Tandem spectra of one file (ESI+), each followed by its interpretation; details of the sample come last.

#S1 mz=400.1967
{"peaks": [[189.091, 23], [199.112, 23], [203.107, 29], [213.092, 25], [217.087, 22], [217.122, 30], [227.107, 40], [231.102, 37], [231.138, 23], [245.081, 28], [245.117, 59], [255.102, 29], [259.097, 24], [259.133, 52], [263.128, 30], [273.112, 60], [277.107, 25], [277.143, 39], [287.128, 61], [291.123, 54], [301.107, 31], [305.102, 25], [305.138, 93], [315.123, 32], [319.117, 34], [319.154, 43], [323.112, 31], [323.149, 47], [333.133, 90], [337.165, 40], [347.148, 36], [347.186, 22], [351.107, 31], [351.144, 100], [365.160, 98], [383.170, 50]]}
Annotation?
Ion C19H30NO8+, likely [M+NH4]+ of C19H26O8; structure open. Eluted at 6.8 min.
Peak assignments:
- m/z 189.091 C12H13O2+
- m/z 199.112 C14H15O+
- m/z 203.107 C13H15O2+
- m/z 213.092 C14H13O2+
- m/z 217.087 C13H13O3+
- m/z 217.122 C14H17O2+
- m/z 231.138 C15H19O2+
- m/z 255.102 C16H15O3+
- m/z 259.133 C16H19O3+
- m/z 263.128 C15H19O4+
- m/z 273.112 C16H17O4+
- m/z 277.143 C16H21O4+
- m/z 287.128 C17H19O4+
- m/z 291.123 C16H19O5+
- m/z 301.107 C17H17O5+ (loss of C2H13NO3)
- m/z 305.102 C16H17O6+ (loss of C3H13NO2)
- m/z 305.138 C17H21O5+ (loss of C2H9NO3)
- m/z 315.123 C18H19O5+ (loss of CH11NO3)
- m/z 319.117 C17H19O6+ (loss of C2H11NO2)
- m/z 319.154 C18H23O5+ (loss of CH7NO3)
- m/z 323.112 C16H19O7+ (loss of C3H11NO)
- m/z 323.149 C17H23O6+ (loss of C2H7NO2)
- m/z 333.133 C18H21O6+ (loss of CH9NO2)
- m/z 337.165 C18H25O6+ (loss of CH5NO2)
- m/z 347.148 C19H23O6+ (loss of 2 H2O + NH3)
- m/z 351.144 C18H23O7+ (loss of CH7NO)
- m/z 365.160 C19H25O7+ (loss of H2O + NH3)
- m/z 383.170 C19H27O8+ (loss of NH3)

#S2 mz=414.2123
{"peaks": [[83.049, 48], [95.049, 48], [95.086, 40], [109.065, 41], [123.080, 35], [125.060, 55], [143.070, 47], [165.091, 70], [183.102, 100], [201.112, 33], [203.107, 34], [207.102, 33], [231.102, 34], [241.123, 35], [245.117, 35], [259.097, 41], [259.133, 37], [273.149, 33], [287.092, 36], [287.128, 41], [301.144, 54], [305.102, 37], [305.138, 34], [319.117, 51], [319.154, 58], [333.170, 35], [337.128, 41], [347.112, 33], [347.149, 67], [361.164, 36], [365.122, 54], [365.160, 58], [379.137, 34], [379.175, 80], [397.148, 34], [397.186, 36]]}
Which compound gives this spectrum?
Ion C20H32NO8+, likely [M+NH4]+ of C20H28O8; structure open. Eluted at 6.8 min.
Peak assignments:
- m/z 83.049 C5H7O+
- m/z 95.049 C6H7O+
- m/z 95.086 C7H11+
- m/z 109.065 C7H9O+
- m/z 123.080 C8H11O+
- m/z 125.060 C7H9O2+
- m/z 143.070 C7H11O3+
- m/z 165.091 C10H13O2+
- m/z 183.102 C10H15O3+
- m/z 201.112 C10H17O4+
- m/z 203.107 C13H15O2+
- m/z 207.102 C12H15O3+
- m/z 273.149 C17H21O3+
- m/z 287.128 C17H19O4+
- m/z 301.144 C18H21O4+
- m/z 305.138 C17H21O5+
- m/z 319.117 C17H19O6+ (loss of C3H13NO2)
- m/z 319.154 C18H23O5+ (loss of C2H9NO3)
- m/z 333.170 C19H25O5+ (loss of CH7NO3)
- m/z 337.128 C17H21O7+ (loss of C3H11NO)
- m/z 347.149 C19H23O6+ (loss of CH9NO2)
- m/z 361.164 C20H25O6+ (loss of 2 H2O + NH3)
- m/z 365.160 C19H25O7+ (loss of CH7NO)
- m/z 379.175 C20H27O7+ (loss of H2O + NH3)
- m/z 397.186 C20H29O8+ (loss of NH3)

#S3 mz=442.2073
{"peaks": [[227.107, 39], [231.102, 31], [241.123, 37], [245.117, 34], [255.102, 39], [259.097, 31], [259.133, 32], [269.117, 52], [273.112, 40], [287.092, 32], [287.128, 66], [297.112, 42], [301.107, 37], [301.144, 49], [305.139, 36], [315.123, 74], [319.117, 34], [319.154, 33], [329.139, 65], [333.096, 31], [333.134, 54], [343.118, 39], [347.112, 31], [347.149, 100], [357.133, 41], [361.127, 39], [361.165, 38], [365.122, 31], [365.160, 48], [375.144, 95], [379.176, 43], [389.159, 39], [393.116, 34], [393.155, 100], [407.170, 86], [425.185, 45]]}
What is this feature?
Ion C21H32NO9+, likely [M+NH4]+ of C21H28O9; structure open. Eluted at 6.8 min.
Peak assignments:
- m/z 227.107 C15H15O2+
- m/z 231.102 C14H15O3+
- m/z 241.123 C16H17O2+
- m/z 245.117 C15H17O3+
- m/z 259.133 C16H19O3+
- m/z 297.112 C18H17O4+
- m/z 301.144 C18H21O4+
- m/z 305.139 C17H21O5+
- m/z 315.123 C18H19O5+
- m/z 319.154 C18H23O5+
- m/z 329.139 C19H21O5+
- m/z 333.134 C18H21O6+
- m/z 343.118 C19H19O6+ (loss of C2H13NO3)
- m/z 347.112 C18H19O7+ (loss of C3H13NO2)
- m/z 347.149 C19H23O6+ (loss of C2H9NO3)
- m/z 357.133 C20H21O6+ (loss of CH11NO3)
- m/z 361.127 C19H21O7+ (loss of C2H11NO2)
- m/z 361.165 C20H25O6+ (loss of CH7NO3)
- m/z 365.122 C18H21O8+ (loss of C3H11NO)
- m/z 365.160 C19H25O7+ (loss of C2H7NO2)
- m/z 375.144 C20H23O7+ (loss of CH9NO2)
- m/z 379.176 C20H27O7+ (loss of CH5NO2)
- m/z 389.159 C21H25O7+ (loss of 2 H2O + NH3)
- m/z 393.155 C20H25O8+ (loss of CH7NO)
- m/z 407.170 C21H27O8+ (loss of H2O + NH3)

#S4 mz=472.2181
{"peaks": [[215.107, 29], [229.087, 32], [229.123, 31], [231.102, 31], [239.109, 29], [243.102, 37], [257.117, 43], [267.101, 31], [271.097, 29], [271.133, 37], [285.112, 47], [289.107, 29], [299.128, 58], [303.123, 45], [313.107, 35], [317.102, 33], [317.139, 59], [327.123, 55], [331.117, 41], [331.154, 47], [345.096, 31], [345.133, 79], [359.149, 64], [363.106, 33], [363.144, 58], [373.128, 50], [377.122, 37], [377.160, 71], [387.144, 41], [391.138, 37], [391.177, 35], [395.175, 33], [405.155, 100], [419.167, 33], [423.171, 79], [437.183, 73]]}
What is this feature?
Ion C22H34NO10+, likely [M+NH4]+ of C22H30O10; structure open. Eluted at 6.8 min.
Peak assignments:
- m/z 215.107 C14H15O2+
- m/z 229.087 C14H13O3+
- m/z 229.123 C15H17O2+
- m/z 231.102 C14H15O3+
- m/z 243.102 C15H15O3+
- m/z 257.117 C16H17O3+
- m/z 327.123 C19H19O5+
- m/z 331.154 C19H23O5+
- m/z 345.133 C19H21O6+
- m/z 359.149 C20H23O6+
- m/z 363.144 C19H23O7+
- m/z 373.128 C20H21O7+ (loss of C2H13NO3)
- m/z 377.160 C20H25O7+ (loss of C2H9NO3)
- m/z 387.144 C21H23O7+ (loss of CH11NO3)
- m/z 391.177 C21H27O7+ (loss of CH7NO3)
- m/z 405.155 C21H25O8+ (loss of CH9NO2)

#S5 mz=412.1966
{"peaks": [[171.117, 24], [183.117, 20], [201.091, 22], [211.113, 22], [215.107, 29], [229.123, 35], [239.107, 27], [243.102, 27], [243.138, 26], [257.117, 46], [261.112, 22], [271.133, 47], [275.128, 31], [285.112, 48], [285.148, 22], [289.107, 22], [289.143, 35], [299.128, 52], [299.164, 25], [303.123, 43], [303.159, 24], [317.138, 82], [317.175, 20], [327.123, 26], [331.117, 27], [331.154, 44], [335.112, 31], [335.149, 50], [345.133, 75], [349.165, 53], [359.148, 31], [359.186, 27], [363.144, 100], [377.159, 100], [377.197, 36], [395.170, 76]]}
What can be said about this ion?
Ion C20H30NO8+, likely [M+NH4]+ of C20H26O8; structure open. Eluted at 6.8 min.
Peak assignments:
- m/z 171.117 C13H15+
- m/z 183.117 C14H15+
- m/z 201.091 C13H13O2+
- m/z 211.113 C15H15O+
- m/z 215.107 C14H15O2+
- m/z 229.123 C15H17O2+
- m/z 243.138 C16H19O2+
- m/z 261.112 C15H17O4+
- m/z 271.133 C17H19O3+
- m/z 275.128 C16H19O4+
- m/z 285.112 C17H17O4+
- m/z 285.148 C18H21O3+
- m/z 289.143 C17H21O4+
- m/z 299.128 C18H19O4+
- m/z 299.164 C19H23O3+
- m/z 303.123 C17H19O5+
- m/z 303.159 C18H23O4+
- m/z 317.138 C18H21O5+ (loss of C2H9NO3)
- m/z 317.175 C19H25O4+ (loss of CH5NO4)
- m/z 327.123 C19H19O5+ (loss of CH11NO3)
- m/z 331.154 C19H23O5+ (loss of CH7NO3)
- m/z 335.112 C17H19O7+ (loss of C3H11NO)
- m/z 335.149 C18H23O6+ (loss of C2H7NO2)
- m/z 345.133 C19H21O6+ (loss of CH9NO2)
- m/z 349.165 C19H25O6+ (loss of CH5NO2)
- m/z 359.148 C20H23O6+ (loss of 2 H2O + NH3)
- m/z 363.144 C19H23O7+ (loss of CH7NO)
- m/z 377.159 C20H25O7+ (loss of H2O + NH3)
- m/z 395.170 C20H27O8+ (loss of NH3)

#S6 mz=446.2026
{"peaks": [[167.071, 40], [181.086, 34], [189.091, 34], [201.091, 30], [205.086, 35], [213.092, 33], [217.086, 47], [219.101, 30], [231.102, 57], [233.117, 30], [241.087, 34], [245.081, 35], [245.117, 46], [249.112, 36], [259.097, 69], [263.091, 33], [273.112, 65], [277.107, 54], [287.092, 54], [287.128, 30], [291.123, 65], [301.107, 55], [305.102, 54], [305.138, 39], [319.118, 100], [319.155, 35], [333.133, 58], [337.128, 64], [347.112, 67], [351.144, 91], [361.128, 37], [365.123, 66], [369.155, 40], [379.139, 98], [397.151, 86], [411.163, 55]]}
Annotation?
Ion C20H32NO10+, likely [M+NH4]+ of C20H28O10; structure open. Eluted at 6.8 min.
Peak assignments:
- m/z 167.071 C9H11O3+
- m/z 181.086 C10H13O3+
- m/z 189.091 C12H13O2+
- m/z 201.091 C13H13O2+
- m/z 205.086 C12H13O3+
- m/z 217.086 C13H13O3+
- m/z 219.101 C13H15O3+
- m/z 231.102 C14H15O3+
- m/z 233.117 C14H17O3+
- m/z 241.087 C15H13O3+
- m/z 245.081 C14H13O4+
- m/z 245.117 C15H17O3+
- m/z 249.112 C14H17O4+
- m/z 287.128 C17H19O4+
- m/z 301.107 C17H17O5+
- m/z 305.138 C17H21O5+
- m/z 319.118 C17H19O6+
- m/z 319.155 C18H23O5+
- m/z 333.133 C18H21O6+
- m/z 337.128 C17H21O7+
- m/z 347.112 C18H19O7+ (loss of C2H13NO3)
- m/z 351.144 C18H23O7+ (loss of C2H9NO3)
- m/z 361.128 C19H21O7+ (loss of CH11NO3)
- m/z 365.123 C18H21O8+ (loss of C2H11NO2)
- m/z 369.155 C18H25O8+ (loss of C2H7NO2)
- m/z 379.139 C19H23O8+ (loss of CH9NO2)
- m/z 397.151 C19H25O9+ (loss of CH7NO)

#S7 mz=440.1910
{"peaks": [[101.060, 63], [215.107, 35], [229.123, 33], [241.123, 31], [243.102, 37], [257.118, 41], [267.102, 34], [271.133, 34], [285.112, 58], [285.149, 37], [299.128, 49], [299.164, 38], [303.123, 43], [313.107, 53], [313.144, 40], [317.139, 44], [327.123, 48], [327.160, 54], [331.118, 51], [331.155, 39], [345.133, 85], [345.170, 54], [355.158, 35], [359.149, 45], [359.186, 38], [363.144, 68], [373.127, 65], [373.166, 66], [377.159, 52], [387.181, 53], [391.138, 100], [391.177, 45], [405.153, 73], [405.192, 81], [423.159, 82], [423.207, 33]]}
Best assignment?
Ion C21H30NO9+, likely [M+NH4]+ of C21H26O9; structure open. Eluted at 6.8 min.
Peak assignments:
- m/z 101.060 C5H9O2+
- m/z 215.107 C14H15O2+
- m/z 229.123 C15H17O2+
- m/z 241.123 C16H17O2+
- m/z 243.102 C15H15O3+
- m/z 257.118 C16H17O3+
- m/z 271.133 C17H19O3+
- m/z 285.149 C18H21O3+
- m/z 299.128 C18H19O4+
- m/z 299.164 C19H23O3+
- m/z 303.123 C17H19O5+
- m/z 313.107 C18H17O5+
- m/z 313.144 C19H21O4+
- m/z 317.139 C18H21O5+
- m/z 327.123 C19H19O5+
- m/z 327.160 C20H23O4+
- m/z 331.118 C18H19O6+
- m/z 331.155 C19H23O5+
- m/z 345.133 C19H21O6+ (loss of C2H9NO3)
- m/z 345.170 C20H25O5+ (loss of CH5NO4)
- m/z 359.149 C20H23O6+ (loss of CH7NO3)
- m/z 363.144 C19H23O7+ (loss of C2H7NO2)
- m/z 377.159 C20H25O7+ (loss of CH5NO2)
- m/z 391.138 C20H23O8+ (loss of CH7NO)

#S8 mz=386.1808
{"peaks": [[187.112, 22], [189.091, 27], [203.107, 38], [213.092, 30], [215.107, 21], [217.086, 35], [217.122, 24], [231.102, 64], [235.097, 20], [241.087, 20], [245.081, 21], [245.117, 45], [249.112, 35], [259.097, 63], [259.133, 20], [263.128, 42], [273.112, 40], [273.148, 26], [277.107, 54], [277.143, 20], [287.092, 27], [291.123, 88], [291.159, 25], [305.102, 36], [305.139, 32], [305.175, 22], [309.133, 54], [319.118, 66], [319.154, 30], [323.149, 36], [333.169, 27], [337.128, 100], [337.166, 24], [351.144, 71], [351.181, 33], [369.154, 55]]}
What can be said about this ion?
Ion C18H28NO8+, likely [M+NH4]+ of C18H24O8; structure open. Eluted at 6.8 min.
Peak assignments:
- m/z 187.112 C13H15O+
- m/z 189.091 C12H13O2+
- m/z 203.107 C13H15O2+
- m/z 217.122 C14H17O2+
- m/z 235.097 C13H15O4+
- m/z 241.087 C15H13O3+
- m/z 245.117 C15H17O3+
- m/z 249.112 C14H17O4+
- m/z 259.097 C15H15O4+
- m/z 259.133 C16H19O3+
- m/z 263.128 C15H19O4+
- m/z 273.112 C16H17O4+
- m/z 273.148 C17H21O3+
- m/z 277.107 C15H17O5+
- m/z 277.143 C16H21O4+
- m/z 287.092 C16H15O5+ (loss of C2H13NO3)
- m/z 291.123 C16H19O5+ (loss of C2H9NO3)
- m/z 291.159 C17H23O4+ (loss of CH5NO4)
- m/z 305.102 C16H17O6+ (loss of C2H11NO2)
- m/z 305.139 C17H21O5+ (loss of CH7NO3)
- m/z 309.133 C16H21O6+ (loss of C2H7NO2)
- m/z 319.118 C17H19O6+ (loss of CH9NO2)
- m/z 323.149 C17H23O6+ (loss of CH5NO2)
- m/z 337.128 C17H21O7+ (loss of CH7NO)
- m/z 351.144 C18H23O7+ (loss of H2O + NH3)
- m/z 369.154 C18H25O8+ (loss of NH3)

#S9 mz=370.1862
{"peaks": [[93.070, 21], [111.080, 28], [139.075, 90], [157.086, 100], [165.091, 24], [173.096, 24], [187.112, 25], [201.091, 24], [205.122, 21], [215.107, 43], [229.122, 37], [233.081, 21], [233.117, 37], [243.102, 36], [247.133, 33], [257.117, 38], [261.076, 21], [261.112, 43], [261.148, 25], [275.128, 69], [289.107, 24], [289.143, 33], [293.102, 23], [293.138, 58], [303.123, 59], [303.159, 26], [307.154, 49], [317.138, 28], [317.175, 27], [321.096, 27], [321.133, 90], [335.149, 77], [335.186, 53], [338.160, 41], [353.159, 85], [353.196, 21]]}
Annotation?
Ion formula C18H28NO7+; adduct and structure open. Eluted at 6.8 min.
Peak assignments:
- m/z 93.070 C7H9+
- m/z 111.080 C7H11O+
- m/z 139.075 C8H11O2+
- m/z 157.086 C8H13O3+
- m/z 165.091 C10H13O2+
- m/z 173.096 C12H13O+
- m/z 187.112 C13H15O+
- m/z 201.091 C13H13O2+
- m/z 205.122 C13H17O2+
- m/z 229.122 C15H17O2+
- m/z 233.117 C14H17O3+
- m/z 243.102 C15H15O3+
- m/z 247.133 C15H19O3+
- m/z 257.117 C16H17O3+
- m/z 261.112 C15H17O4+
- m/z 261.148 C16H21O3+
- m/z 275.128 C16H19O4+ (loss of C2H9NO3)
- m/z 289.107 C16H17O5+ (loss of C2H11NO2)
- m/z 289.143 C17H21O4+ (loss of CH7NO3)
- m/z 293.102 C15H17O6+ (loss of C3H11NO)
- m/z 293.138 C16H21O5+ (loss of C2H7NO2)
- m/z 303.123 C17H19O5+ (loss of CH9NO2)
- m/z 307.154 C17H23O5+ (loss of CH5NO2)
- m/z 317.138 C18H21O5+ (loss of 2 H2O + NH3)
- m/z 321.133 C17H21O6+ (loss of CH7NO)
- m/z 335.149 C18H23O6+ (loss of H2O + NH3)
- m/z 338.160 C17H24NO6+ (loss of CH4O)
- m/z 353.159 C18H25O7+ (loss of NH3)

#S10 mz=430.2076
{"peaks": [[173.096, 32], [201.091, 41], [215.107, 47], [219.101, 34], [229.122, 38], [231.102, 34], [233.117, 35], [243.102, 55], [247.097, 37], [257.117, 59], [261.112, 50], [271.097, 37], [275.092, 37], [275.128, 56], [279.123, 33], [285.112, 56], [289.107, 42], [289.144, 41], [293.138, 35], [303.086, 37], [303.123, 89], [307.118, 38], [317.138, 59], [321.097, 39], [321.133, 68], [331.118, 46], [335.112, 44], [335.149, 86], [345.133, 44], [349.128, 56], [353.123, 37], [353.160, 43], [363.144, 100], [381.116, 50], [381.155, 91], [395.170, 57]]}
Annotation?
Ion C20H32NO9+, likely [M+NH4]+ of C20H28O9; structure open. Eluted at 6.8 min.
Peak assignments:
- m/z 173.096 C12H13O+
- m/z 201.091 C13H13O2+
- m/z 215.107 C14H15O2+
- m/z 219.101 C13H15O3+
- m/z 229.122 C15H17O2+
- m/z 231.102 C14H15O3+
- m/z 233.117 C14H17O3+
- m/z 279.123 C15H19O5+
- m/z 285.112 C17H17O4+
- m/z 289.144 C17H21O4+
- m/z 293.138 C16H21O5+
- m/z 303.123 C17H19O5+
- m/z 317.138 C18H21O5+
- m/z 321.133 C17H21O6+
- m/z 331.118 C18H19O6+ (loss of C2H13NO3)
- m/z 335.112 C17H19O7+ (loss of C3H13NO2)
- m/z 335.149 C18H23O6+ (loss of C2H9NO3)
- m/z 345.133 C19H21O6+ (loss of CH11NO3)
- m/z 349.128 C18H21O7+ (loss of C2H11NO2)
- m/z 353.123 C17H21O8+ (loss of C3H11NO)
- m/z 353.160 C18H25O7+ (loss of C2H7NO2)
- m/z 363.144 C19H23O7+ (loss of CH9NO2)
- m/z 381.155 C19H25O8+ (loss of CH7NO)
- m/z 395.170 C20H27O8+ (loss of H2O + NH3)

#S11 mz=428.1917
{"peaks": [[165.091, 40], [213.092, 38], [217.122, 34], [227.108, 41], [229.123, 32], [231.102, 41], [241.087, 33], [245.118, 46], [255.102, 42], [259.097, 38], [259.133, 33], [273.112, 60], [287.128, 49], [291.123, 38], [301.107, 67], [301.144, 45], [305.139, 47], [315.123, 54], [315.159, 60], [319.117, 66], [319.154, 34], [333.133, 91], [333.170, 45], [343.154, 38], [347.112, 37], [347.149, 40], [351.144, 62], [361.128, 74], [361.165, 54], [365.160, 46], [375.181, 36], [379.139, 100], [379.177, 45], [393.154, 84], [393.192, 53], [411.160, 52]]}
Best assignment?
Ion C20H30NO9+, likely [M+NH4]+ of C20H26O9; structure open. Eluted at 6.8 min.
Peak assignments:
- m/z 165.091 C10H13O2+
- m/z 213.092 C14H13O2+
- m/z 217.122 C14H17O2+
- m/z 229.123 C15H17O2+
- m/z 231.102 C14H15O3+
- m/z 245.118 C15H17O3+
- m/z 259.133 C16H19O3+
- m/z 287.128 C17H19O4+
- m/z 291.123 C16H19O5+
- m/z 301.107 C17H17O5+
- m/z 301.144 C18H21O4+
- m/z 305.139 C17H21O5+
- m/z 315.123 C18H19O5+
- m/z 315.159 C19H23O4+
- m/z 319.117 C17H19O6+
- m/z 319.154 C18H23O5+
- m/z 333.133 C18H21O6+ (loss of C2H9NO3)
- m/z 333.170 C19H25O5+ (loss of CH5NO4)
- m/z 347.112 C18H19O7+ (loss of C2H11NO2)
- m/z 347.149 C19H23O6+ (loss of CH7NO3)
- m/z 351.144 C18H23O7+ (loss of C2H7NO2)
- m/z 361.128 C19H21O7+ (loss of CH9NO2)
- m/z 365.160 C19H25O7+ (loss of CH5NO2)
- m/z 379.139 C19H23O8+ (loss of CH7NO)
- m/z 393.154 C20H25O8+ (loss of H2O + NH3)

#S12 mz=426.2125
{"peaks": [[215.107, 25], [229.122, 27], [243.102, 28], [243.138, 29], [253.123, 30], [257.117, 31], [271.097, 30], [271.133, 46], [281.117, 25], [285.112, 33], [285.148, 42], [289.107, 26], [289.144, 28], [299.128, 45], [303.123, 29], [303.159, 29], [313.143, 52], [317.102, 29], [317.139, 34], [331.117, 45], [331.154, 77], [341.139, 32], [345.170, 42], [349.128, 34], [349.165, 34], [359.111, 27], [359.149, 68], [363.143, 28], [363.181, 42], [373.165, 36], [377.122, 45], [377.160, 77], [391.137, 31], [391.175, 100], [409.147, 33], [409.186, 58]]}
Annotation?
Ion C21H32NO8+, likely [M+NH4]+ of C21H28O8; structure open. Eluted at 6.9 min.
Peak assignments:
- m/z 215.107 C14H15O2+
- m/z 229.122 C15H17O2+
- m/z 243.138 C16H19O2+
- m/z 281.117 C18H17O3+
- m/z 285.148 C18H21O3+
- m/z 289.144 C17H21O4+
- m/z 299.128 C18H19O4+
- m/z 303.159 C18H23O4+
- m/z 313.143 C19H21O4+
- m/z 317.139 C18H21O5+
- m/z 331.117 C18H19O6+ (loss of C3H13NO2)
- m/z 331.154 C19H23O5+ (loss of C2H9NO3)
- m/z 341.139 C20H21O5+ (loss of CH11NO3)
- m/z 345.170 C20H25O5+ (loss of CH7NO3)
- m/z 349.128 C18H21O7+ (loss of C3H11NO)
- m/z 349.165 C19H25O6+ (loss of C2H7NO2)
- m/z 359.149 C20H23O6+ (loss of CH9NO2)
- m/z 363.143 C19H23O7+ (loss of C2H9NO)
- m/z 363.181 C20H27O6+ (loss of CH5NO2)
- m/z 373.165 C21H25O6+ (loss of 2 H2O + NH3)
- m/z 377.160 C20H25O7+ (loss of CH7NO)
- m/z 391.175 C21H27O7+ (loss of H2O + NH3)
- m/z 409.186 C21H29O8+ (loss of NH3)

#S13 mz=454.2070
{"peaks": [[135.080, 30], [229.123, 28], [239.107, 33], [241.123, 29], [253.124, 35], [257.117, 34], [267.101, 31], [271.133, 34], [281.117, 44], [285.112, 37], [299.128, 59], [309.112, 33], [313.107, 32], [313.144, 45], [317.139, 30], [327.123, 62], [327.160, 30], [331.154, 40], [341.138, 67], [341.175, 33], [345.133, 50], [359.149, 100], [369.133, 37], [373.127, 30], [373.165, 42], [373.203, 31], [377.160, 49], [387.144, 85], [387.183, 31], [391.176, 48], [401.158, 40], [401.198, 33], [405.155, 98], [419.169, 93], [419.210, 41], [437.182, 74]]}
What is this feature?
Ion C22H32NO9+, likely [M+NH4]+ of C22H28O9; structure open. Eluted at 6.9 min.
Peak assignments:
- m/z 135.080 C9H11O+
- m/z 229.123 C15H17O2+
- m/z 239.107 C16H15O2+
- m/z 241.123 C16H17O2+
- m/z 257.117 C16H17O3+
- m/z 271.133 C17H19O3+
- m/z 309.112 C19H17O4+
- m/z 313.144 C19H21O4+
- m/z 317.139 C18H21O5+
- m/z 327.123 C19H19O5+
- m/z 327.160 C20H23O4+
- m/z 331.154 C19H23O5+
- m/z 341.138 C20H21O5+
- m/z 341.175 C21H25O4+
- m/z 345.133 C19H21O6+
- m/z 359.149 C20H23O6+ (loss of C2H9NO3)
- m/z 369.133 C21H21O6+ (loss of CH11NO3)
- m/z 373.165 C21H25O6+ (loss of CH7NO3)
- m/z 377.160 C20H25O7+ (loss of C2H7NO2)
- m/z 387.144 C21H23O7+ (loss of CH9NO2)
- m/z 391.176 C21H27O7+ (loss of CH5NO2)
- m/z 405.155 C21H25O8+ (loss of CH7NO)
- m/z 419.169 C22H27O8+ (loss of H2O + NH3)
- m/z 437.182 C22H29O9+ (loss of NH3)

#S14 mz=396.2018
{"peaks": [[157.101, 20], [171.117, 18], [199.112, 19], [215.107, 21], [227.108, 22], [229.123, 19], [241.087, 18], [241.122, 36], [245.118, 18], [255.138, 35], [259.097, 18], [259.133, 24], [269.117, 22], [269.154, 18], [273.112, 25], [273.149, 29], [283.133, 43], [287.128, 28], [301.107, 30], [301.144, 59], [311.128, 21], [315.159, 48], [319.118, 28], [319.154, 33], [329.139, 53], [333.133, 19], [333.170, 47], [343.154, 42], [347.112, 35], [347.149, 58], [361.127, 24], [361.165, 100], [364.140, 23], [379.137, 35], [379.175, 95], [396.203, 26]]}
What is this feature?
Ion C20H30NO7+, likely [M+NH4]+ of C20H26O7; structure open. Eluted at 6.9 min.
Peak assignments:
- m/z 157.101 C12H13+
- m/z 171.117 C13H15+
- m/z 199.112 C14H15O+
- m/z 215.107 C14H15O2+
- m/z 229.123 C15H17O2+
- m/z 245.118 C15H17O3+
- m/z 255.138 C17H19O2+
- m/z 259.133 C16H19O3+
- m/z 269.117 C17H17O3+
- m/z 269.154 C18H21O2+
- m/z 273.149 C17H21O3+
- m/z 283.133 C18H19O3+
- m/z 287.128 C17H19O4+
- m/z 301.107 C17H17O5+ (loss of C3H13NO2)
- m/z 301.144 C18H21O4+ (loss of C2H9NO3)
- m/z 311.128 C19H19O4+ (loss of CH11NO3)
- m/z 315.159 C19H23O4+ (loss of CH7NO3)
- m/z 319.118 C17H19O6+ (loss of C3H11NO)
- m/z 319.154 C18H23O5+ (loss of C2H7NO2)
- m/z 329.139 C19H21O5+ (loss of CH9NO2)
- m/z 333.133 C18H21O6+ (loss of C2H9NO)
- m/z 333.170 C19H25O5+ (loss of CH5NO2)
- m/z 343.154 C20H23O5+ (loss of 2 H2O + NH3)
- m/z 347.149 C19H23O6+ (loss of CH7NO)
- m/z 361.165 C20H25O6+ (loss of H2O + NH3)
- m/z 379.175 C20H27O7+ (loss of NH3)
- m/z 396.203 C20H30NO7+ precursor

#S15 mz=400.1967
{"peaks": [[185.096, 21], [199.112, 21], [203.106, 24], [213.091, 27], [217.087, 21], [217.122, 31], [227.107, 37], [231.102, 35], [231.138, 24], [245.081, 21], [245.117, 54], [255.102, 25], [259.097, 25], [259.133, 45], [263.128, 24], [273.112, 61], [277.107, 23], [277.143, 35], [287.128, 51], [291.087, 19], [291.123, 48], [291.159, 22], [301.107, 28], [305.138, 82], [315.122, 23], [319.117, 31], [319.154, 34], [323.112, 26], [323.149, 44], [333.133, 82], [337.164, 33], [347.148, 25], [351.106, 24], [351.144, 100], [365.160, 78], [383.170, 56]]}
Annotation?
Ion C19H30NO8+, likely [M+NH4]+ of C19H26O8; structure open. Eluted at 6.9 min.
Peak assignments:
- m/z 185.096 C13H13O+
- m/z 199.112 C14H15O+
- m/z 203.106 C13H15O2+
- m/z 213.091 C14H13O2+
- m/z 217.087 C13H13O3+
- m/z 217.122 C14H17O2+
- m/z 231.138 C15H19O2+
- m/z 255.102 C16H15O3+
- m/z 259.133 C16H19O3+
- m/z 263.128 C15H19O4+
- m/z 273.112 C16H17O4+
- m/z 277.143 C16H21O4+
- m/z 287.128 C17H19O4+
- m/z 291.123 C16H19O5+
- m/z 291.159 C17H23O4+
- m/z 301.107 C17H17O5+ (loss of C2H13NO3)
- m/z 305.138 C17H21O5+ (loss of C2H9NO3)
- m/z 315.122 C18H19O5+ (loss of CH11NO3)
- m/z 319.117 C17H19O6+ (loss of C2H11NO2)
- m/z 319.154 C18H23O5+ (loss of CH7NO3)
- m/z 323.112 C16H19O7+ (loss of C3H11NO)
- m/z 323.149 C17H23O6+ (loss of C2H7NO2)
- m/z 333.133 C18H21O6+ (loss of CH9NO2)
- m/z 337.164 C18H25O6+ (loss of CH5NO2)
- m/z 347.148 C19H23O6+ (loss of 2 H2O + NH3)
- m/z 351.144 C18H23O7+ (loss of CH7NO)
- m/z 365.160 C19H25O7+ (loss of H2O + NH3)
- m/z 383.170 C19H27O8+ (loss of NH3)

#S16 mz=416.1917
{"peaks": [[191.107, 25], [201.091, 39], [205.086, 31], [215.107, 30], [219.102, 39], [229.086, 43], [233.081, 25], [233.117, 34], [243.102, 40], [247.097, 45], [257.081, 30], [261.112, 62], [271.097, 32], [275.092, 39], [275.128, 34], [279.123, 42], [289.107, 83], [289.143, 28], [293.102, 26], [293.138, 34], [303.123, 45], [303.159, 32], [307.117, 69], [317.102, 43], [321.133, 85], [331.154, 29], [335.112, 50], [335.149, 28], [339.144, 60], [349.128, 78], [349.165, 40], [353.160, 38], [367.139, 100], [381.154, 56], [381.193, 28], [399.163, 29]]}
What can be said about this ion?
Ion C19H30NO9+, likely [M+NH4]+ of C19H26O9; structure open. Eluted at 6.9 min.
Peak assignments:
- m/z 191.107 C12H15O2+
- m/z 201.091 C13H13O2+
- m/z 205.086 C12H13O3+
- m/z 215.107 C14H15O2+
- m/z 219.102 C13H15O3+
- m/z 233.117 C14H17O3+
- m/z 271.097 C16H15O4+
- m/z 275.128 C16H19O4+
- m/z 279.123 C15H19O5+
- m/z 289.107 C16H17O5+
- m/z 289.143 C17H21O4+
- m/z 293.138 C16H21O5+
- m/z 303.123 C17H19O5+
- m/z 303.159 C18H23O4+
- m/z 307.117 C16H19O6+
- m/z 317.102 C17H17O6+ (loss of C2H13NO3)
- m/z 321.133 C17H21O6+ (loss of C2H9NO3)
- m/z 335.112 C17H19O7+ (loss of C2H11NO2)
- m/z 335.149 C18H23O6+ (loss of CH7NO3)
- m/z 339.144 C17H23O7+ (loss of C2H7NO2)
- m/z 349.128 C18H21O7+ (loss of CH9NO2)
- m/z 353.160 C18H25O7+ (loss of CH5NO2)
- m/z 367.139 C18H23O8+ (loss of CH7NO)
- m/z 381.154 C19H25O8+ (loss of H2O + NH3)

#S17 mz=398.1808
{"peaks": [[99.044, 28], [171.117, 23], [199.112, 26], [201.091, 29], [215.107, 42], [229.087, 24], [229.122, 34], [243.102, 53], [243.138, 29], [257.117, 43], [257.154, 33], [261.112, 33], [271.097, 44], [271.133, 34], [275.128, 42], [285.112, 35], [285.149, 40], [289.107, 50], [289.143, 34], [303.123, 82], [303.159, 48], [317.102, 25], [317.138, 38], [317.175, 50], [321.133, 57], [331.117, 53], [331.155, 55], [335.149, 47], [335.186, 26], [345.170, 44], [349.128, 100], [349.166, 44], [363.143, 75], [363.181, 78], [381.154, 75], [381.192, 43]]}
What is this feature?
Ion formula C19H28NO8+; adduct and structure open. Eluted at 6.9 min.
Peak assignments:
- m/z 99.044 C5H7O2+
- m/z 171.117 C13H15+
- m/z 199.112 C14H15O+
- m/z 201.091 C13H13O2+
- m/z 215.107 C14H15O2+
- m/z 229.122 C15H17O2+
- m/z 243.138 C16H19O2+
- m/z 257.117 C16H17O3+
- m/z 257.154 C17H21O2+
- m/z 261.112 C15H17O4+
- m/z 271.097 C16H15O4+
- m/z 271.133 C17H19O3+
- m/z 275.128 C16H19O4+
- m/z 285.112 C17H17O4+
- m/z 285.149 C18H21O3+
- m/z 289.107 C16H17O5+
- m/z 289.143 C17H21O4+
- m/z 303.123 C17H19O5+ (loss of C2H9NO3)
- m/z 303.159 C18H23O4+ (loss of CH5NO4)
- m/z 317.102 C17H17O6+ (loss of C2H11NO2)
- m/z 317.138 C18H21O5+ (loss of CH7NO3)
- m/z 321.133 C17H21O6+ (loss of C2H7NO2)
- m/z 331.117 C18H19O6+ (loss of CH9NO2)
- m/z 335.149 C18H23O6+ (loss of CH5NO2)
- m/z 349.128 C18H21O7+ (loss of CH7NO)
- m/z 363.143 C19H23O7+ (loss of H2O + NH3)
- m/z 381.154 C19H25O8+ (loss of NH3)

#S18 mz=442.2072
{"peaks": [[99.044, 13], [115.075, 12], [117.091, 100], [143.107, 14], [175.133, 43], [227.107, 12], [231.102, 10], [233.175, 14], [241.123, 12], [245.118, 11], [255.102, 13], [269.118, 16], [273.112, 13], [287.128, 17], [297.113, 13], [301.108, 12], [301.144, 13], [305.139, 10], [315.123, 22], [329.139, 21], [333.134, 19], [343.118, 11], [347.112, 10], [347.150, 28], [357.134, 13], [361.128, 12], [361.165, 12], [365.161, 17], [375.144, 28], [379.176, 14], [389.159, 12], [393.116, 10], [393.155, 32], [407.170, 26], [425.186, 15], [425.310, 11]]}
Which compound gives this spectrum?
Ion C21H32NO9+, likely [M+NH4]+ of C21H28O9; structure open. Eluted at 6.9 min.
Peak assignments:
- m/z 99.044 C5H7O2+
- m/z 115.075 C6H11O2+
- m/z 117.091 C6H13O2+
- m/z 143.107 C8H15O2+
- m/z 175.133 C9H19O3+
- m/z 227.107 C15H15O2+
- m/z 231.102 C14H15O3+
- m/z 233.175 C12H25O4+
- m/z 241.123 C16H17O2+
- m/z 245.118 C15H17O3+
- m/z 297.113 C18H17O4+
- m/z 301.144 C18H21O4+
- m/z 305.139 C17H21O5+
- m/z 315.123 C18H19O5+
- m/z 329.139 C19H21O5+
- m/z 333.134 C18H21O6+
- m/z 343.118 C19H19O6+ (loss of C2H13NO3)
- m/z 347.112 C18H19O7+ (loss of C3H13NO2)
- m/z 347.150 C19H23O6+ (loss of C2H9NO3)
- m/z 357.134 C20H21O6+ (loss of CH11NO3)
- m/z 361.128 C19H21O7+ (loss of C2H11NO2)
- m/z 361.165 C20H25O6+ (loss of CH7NO3)
- m/z 365.161 C19H25O7+ (loss of C2H7NO2)
- m/z 375.144 C20H23O7+ (loss of CH9NO2)
- m/z 379.176 C20H27O7+ (loss of CH5NO2)
- m/z 389.159 C21H25O7+ (loss of 2 H2O + NH3)
- m/z 393.155 C20H25O8+ (loss of CH7NO)
- m/z 407.170 C21H27O8+ (loss of H2O + NH3)

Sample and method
Source given for the study: Ocean Environmental Samples
MS platform: Q Exactive
Method: Q Exactive
Project: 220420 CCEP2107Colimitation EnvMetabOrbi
